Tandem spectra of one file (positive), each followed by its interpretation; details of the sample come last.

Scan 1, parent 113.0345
113.0345, 100 "precursor" / 96.0080, 16 "C4H2NO2+ (loss of NH3)" / 95.0492, 2 / 95.0241, 2 "C4H3N2O+ (loss of H2O)" / 85.0284, 2 / 71.9402, 2 / 70.0288, 29 "C3H4NO+ (loss of HNCO)" / 69.0336, 2 / 67.0544, 2 / 57.0337, 2
-> C4H4N2O2, seen as [M+H]+. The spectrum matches Uracil, O=c1cc[nH]c(=O)[nH]1 (MSI level 2). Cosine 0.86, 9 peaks. It comes off at 4.4 min.

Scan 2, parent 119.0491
119.0491, 58 "precursor" / 91.0542, 100 "C7H7+ (loss of CO)" / 91.0212, 3 / 73.0107, 10 / 65.0387, 5 "C5H5+ (loss of C3H2O)"
-> The ion is C8H7O+. Possibly formed in the source. Estimated probability 0.99. It comes off at 4.4 min.

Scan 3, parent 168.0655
168.0656, 100 "precursor" / 150.0913, 10 / 150.0549, 7 "C8H8NO2+ (loss of H2O)" / 144.9592, 3 / 140.0707, 25 "C7H10NO2+ (loss of CO)" / 126.0547, 7 "C6H8NO2+ (loss of C2H2O)" / 124.0476, 3 / 124.0393, 4 "C6H6NO2+ (loss of C2H4O)" / 122.0601, 4 "C7H8NO+ (loss of CH2O2)" / 96.0444, 14 "C5H6NO+ (loss of C3H4O2)"
-> The ion is C8H10NO3+. Estimated probability 0.99. It comes off at 4.4 min.

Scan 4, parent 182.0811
182.0811, 7 "precursor" / 165.0546, 58 "C9H9O3+ (loss of NH3)" / 147.0441, 17 "C9H7O2+ (loss of H2O + NH3)" / 136.0757, 100 "C8H10NO+ (loss of CH2O2)" / 123.0440, 28 "C7H7O2+ (loss of C2H5NO)" / 119.0491, 15 "C8H7O+ (loss of CH5NO2)" / 91.0541, 3 "C7H7+ (loss of C2H5NO3)"
-> Tyrosine, C9H11NO3, [M+H]+, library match (level 2). SMILES NC(Cc1ccc(O)cc1)C(=O)O Isomers are not excluded. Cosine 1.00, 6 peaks. It comes off at 4.4 min.

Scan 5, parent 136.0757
136.0758, 94 "precursor" / 119.0492, 68 "C8H7O+ (loss of NH3)" / 118.0651, 5 "C8H8N+ (loss of H2O)" / 109.0648, 3 / 107.0490, 3 / 91.0543, 100 "C7H7+ (loss of CH3NO)"
-> The ion is C8H10NO+. Possibly formed in the source. Estimated probability 1.00. It comes off at 4.4 min.

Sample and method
Organism or sample type: Homo sapiens
Treatment: smokers
Method: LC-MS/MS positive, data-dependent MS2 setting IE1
Material: urine
Data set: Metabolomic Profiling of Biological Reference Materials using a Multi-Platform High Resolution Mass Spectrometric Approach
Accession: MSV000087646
